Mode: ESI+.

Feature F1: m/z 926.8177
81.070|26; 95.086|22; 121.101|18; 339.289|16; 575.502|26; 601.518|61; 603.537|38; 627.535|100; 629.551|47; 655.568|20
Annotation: [M+NH4]+ of TG 56:5, C59H104O6 (rule-based lipid annotation). Only the total of carbons and double bonds is known.

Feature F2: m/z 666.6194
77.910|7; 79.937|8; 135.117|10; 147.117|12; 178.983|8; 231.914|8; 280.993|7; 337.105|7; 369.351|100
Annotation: Fragments are those of a cholesteryl ester. Mass fits CE 18:2, C45H76O2, as [M+NH4]+. Double-bond position and branching are not determined.

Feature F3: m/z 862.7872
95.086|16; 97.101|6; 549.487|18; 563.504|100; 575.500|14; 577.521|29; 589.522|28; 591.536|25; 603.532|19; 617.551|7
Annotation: Fragment formulas: 591.536 C38H71O4+, 589.522 C38H69O4+, 577.521 C37H69O4+, 563.504 C36H67O4+, 549.487 C35H65O4+, 95.086 C7H11+. [M+NH4]+ of TG 51:2, C54H100O6 (rule-based lipid annotation).

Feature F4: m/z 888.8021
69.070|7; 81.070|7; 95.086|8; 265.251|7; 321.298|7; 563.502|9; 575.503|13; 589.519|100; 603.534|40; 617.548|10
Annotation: triacylglycerol; TG 53:3; C56H102O6; [M+NH4]+.

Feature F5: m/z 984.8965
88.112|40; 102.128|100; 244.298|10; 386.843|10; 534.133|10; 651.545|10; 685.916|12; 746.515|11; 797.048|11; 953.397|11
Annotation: Composition C63H118NO6+; not identified further.

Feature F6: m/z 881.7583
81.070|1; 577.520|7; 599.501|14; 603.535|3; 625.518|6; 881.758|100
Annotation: Ion C55H102NaO6+, likely [M+Na]+ of C55H102O6; structure open. Likely class: Glycerolipids.

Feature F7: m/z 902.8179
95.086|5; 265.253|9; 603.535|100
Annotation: Assigned ions: 603.535 C39H71O4+, 265.253 C18H33O+, 95.086 C7H11+. Level 3: TG 54:3 | C57H104O6 | [M+NH4]+.

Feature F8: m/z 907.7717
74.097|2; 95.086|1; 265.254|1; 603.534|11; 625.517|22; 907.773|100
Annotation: Tentative composition C57H104NaO6+.

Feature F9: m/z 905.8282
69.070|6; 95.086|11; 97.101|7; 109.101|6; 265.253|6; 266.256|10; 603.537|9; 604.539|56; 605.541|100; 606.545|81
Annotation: Peaks explained: 606.545 C38H72NO4+, 603.537 C39H71O4+, 95.086 C7H11+. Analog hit: TG 54:2 | [M+NH4]+ | delta +0.9952 | +N -CH. Likely C56H105NO6, observed as [M+NH4]+. The formula is firmer than the structure.

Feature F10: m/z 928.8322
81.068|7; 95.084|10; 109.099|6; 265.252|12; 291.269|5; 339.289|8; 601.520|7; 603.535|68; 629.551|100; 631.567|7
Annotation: [M+NH4]+ of TG 56:4, C59H106O6 (rule-based lipid annotation).

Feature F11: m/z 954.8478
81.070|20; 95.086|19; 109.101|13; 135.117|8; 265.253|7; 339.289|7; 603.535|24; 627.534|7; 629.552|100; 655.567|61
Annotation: Level 3: TG 58:5 | C61H108O6 | [M+NH4]+. Sum composition; the individual chains are not resolved.

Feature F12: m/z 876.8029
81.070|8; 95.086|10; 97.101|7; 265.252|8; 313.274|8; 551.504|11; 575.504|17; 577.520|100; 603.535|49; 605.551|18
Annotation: [M+NH4]+ of TG 52:2, C55H102O6 (rule-based lipid annotation).

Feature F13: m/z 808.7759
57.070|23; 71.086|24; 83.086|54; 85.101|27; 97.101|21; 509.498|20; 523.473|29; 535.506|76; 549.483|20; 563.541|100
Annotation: Main product ions: 563.541 C37H71O3+, 523.473 C33H63O4+, 85.101 C6H13+, 83.086 C6H11+. Ion C51H102NO5+, likely [M+NH4]+ of C51H98O5; structure open. Likely class: Glycerolipids.

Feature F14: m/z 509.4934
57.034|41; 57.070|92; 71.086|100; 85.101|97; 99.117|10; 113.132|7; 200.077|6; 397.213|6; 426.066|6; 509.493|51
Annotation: Tentative composition C33H65O3+. May be an in-source fragment of F13.

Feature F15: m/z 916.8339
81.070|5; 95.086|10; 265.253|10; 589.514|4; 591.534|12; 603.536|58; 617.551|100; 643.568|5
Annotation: Lipid: TG 55:3 (C58H106O6, [M+NH4]+). Only the total of carbons and double bonds is known.

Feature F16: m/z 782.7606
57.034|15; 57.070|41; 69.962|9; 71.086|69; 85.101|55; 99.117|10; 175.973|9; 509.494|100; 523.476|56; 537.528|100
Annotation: Ion C49H100NO5+, likely [M+NH4]+ of C49H96O5; structure open. Likely class: Glycerolipids.

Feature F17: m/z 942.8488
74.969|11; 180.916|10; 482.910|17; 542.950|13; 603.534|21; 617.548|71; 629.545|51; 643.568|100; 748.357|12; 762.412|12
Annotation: triacylglycerol; TG 57:4; C60H108O6; [M+NH4]+.

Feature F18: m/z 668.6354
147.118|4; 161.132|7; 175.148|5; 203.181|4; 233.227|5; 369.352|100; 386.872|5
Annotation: cholesteryl ester; CE 18:1; C45H78O2; [M+NH4]+.

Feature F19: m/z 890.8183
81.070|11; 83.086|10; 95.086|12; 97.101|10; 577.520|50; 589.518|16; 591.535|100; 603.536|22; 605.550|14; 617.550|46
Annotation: Lipid: TG 53:2 (C56H104O6, [M+NH4]+). Only the total of carbons and double bonds is known.

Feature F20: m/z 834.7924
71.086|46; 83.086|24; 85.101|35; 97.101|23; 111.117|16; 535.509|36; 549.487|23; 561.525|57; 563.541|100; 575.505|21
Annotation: Tentative composition C53H104NO5+.

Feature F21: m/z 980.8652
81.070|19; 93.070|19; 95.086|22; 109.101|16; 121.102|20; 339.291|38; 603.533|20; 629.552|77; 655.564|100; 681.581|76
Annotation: Lipid: TG 60:6 (C63H110O6, [M+NH4]+).

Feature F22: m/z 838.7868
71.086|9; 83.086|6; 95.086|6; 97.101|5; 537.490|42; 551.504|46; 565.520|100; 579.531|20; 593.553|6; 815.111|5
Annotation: Fragment formulas: 565.520 C36H69O4+, 551.504 C35H67O4+, 537.490 C34H65O4+, 71.086 C5H11+. Level 3: TG 49:0 | C52H100O6 | [M+NH4]+.

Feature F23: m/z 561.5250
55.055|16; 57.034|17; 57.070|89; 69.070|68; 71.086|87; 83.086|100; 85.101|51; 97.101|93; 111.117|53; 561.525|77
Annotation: Precursor ion composition C37H69O3+; no structure assigned. Co-elutes with F20, which gives this ion as a fragment: possibly formed in the source.

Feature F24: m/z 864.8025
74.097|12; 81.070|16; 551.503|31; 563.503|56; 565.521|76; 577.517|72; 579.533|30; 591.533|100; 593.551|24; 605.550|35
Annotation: Composition C54H106NO6+; not identified further. Likely class: Glycerolipids.

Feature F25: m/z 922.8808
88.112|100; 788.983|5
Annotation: Composition C58H116NO6+; not identified further. Likely class: Glycerolipids.

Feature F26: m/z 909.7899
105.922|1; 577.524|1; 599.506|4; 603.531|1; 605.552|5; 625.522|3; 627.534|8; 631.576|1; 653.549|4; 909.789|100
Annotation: Tentative composition C57H106NaO6+.

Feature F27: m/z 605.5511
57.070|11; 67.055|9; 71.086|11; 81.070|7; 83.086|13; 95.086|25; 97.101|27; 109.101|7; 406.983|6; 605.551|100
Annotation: Peaks explained: 97.101 C7H13+, 95.086 C7H11+, 83.086 C6H11+, 71.086 C5H11+, 67.055 C5H7+, 57.070 C4H9+. Composition C39H73O4+; not identified further. Likely class: Glycerolipids.

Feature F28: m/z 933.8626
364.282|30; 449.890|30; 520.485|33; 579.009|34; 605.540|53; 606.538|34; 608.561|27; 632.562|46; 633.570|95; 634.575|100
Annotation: Composition C58H113N2O6+; not identified further. This ion alone may not settle the call.

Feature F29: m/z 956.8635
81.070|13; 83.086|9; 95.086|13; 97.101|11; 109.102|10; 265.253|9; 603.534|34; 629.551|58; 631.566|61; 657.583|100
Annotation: Level 3: TG 58:4 | C61H110O6 | [M+NH4]+. Only the total of carbons and double bonds is known.

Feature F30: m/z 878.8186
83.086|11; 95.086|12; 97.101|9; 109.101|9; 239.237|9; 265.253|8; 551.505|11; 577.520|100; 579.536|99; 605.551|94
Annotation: Assigned ions: 605.551 C39H73O4+, 579.536 C37H71O4+, 577.520 C37H69O4+, 551.505 C35H67O4+, 95.086 C7H11+, 83.086 C6H11+. triacylglycerol; TG 52:1; C55H104O6; [M+NH4]+. Only the total of carbons and double bonds is known.

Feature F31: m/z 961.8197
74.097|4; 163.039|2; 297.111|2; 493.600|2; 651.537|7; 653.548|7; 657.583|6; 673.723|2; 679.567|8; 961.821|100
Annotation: Tentative composition C61H110NaO6+.

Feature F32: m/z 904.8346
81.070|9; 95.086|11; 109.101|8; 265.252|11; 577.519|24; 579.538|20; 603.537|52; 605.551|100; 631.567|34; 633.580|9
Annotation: Level 3: TG 54:2 | C57H106O6 | [M+NH4]+. Only the total of carbons and double bonds is known.

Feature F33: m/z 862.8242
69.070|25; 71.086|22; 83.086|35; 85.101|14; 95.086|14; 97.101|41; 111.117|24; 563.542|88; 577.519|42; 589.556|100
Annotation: Fragment formulas: 589.556 C39H73O3+, 577.519 C37H69O4+, 563.542 C37H71O3+. Ion C55H108NO5+, likely [M+NH4]+ of C55H104O5; structure open. Likely class: Glycerolipids.

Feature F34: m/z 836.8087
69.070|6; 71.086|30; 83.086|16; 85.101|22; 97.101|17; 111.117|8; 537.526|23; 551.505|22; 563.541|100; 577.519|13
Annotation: Peaks explained: 563.541 C37H71O3+, 537.526 C35H69O3+, 71.086 C5H11+. Ion C53H106NO5+, likely [M+NH4]+ of C53H102O5; structure open. Likely class: Glycerolipids.

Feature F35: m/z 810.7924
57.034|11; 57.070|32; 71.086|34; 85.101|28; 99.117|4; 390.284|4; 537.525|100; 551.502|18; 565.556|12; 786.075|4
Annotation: [M+NH4]+ of C51H100O5. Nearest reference: TG O-48:0; the fit is partial. Sum composition; the individual chains are not resolved. Class: ether triacylglycerol. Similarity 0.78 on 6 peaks.

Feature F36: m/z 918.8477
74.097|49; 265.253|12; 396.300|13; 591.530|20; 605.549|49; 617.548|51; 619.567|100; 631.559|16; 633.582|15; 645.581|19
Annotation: Composition C58H112NO6+; not identified further. Likely class: Glycerolipids.

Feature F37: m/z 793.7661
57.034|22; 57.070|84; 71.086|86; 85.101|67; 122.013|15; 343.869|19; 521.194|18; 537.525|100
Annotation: Ion C51H101O5+, likely [M+H]+ of C51H100O5; structure open. Likely class: Glycerolipids.

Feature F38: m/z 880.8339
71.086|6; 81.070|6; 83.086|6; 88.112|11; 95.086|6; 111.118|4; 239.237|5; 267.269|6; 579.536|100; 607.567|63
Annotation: Composition C55H110NO6+; not identified further. Likely class: Glycerolipids.

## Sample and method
Organism or sample type: Homo sapiens
Mass spectrometer: Thermo Q Exactive Orbitrap
Method: positive polarity, reversed-phase C18
Strain: LNCaP AI
Extract: butanol-methanol (1:1)
Material: LNCaP AI cells
Sample: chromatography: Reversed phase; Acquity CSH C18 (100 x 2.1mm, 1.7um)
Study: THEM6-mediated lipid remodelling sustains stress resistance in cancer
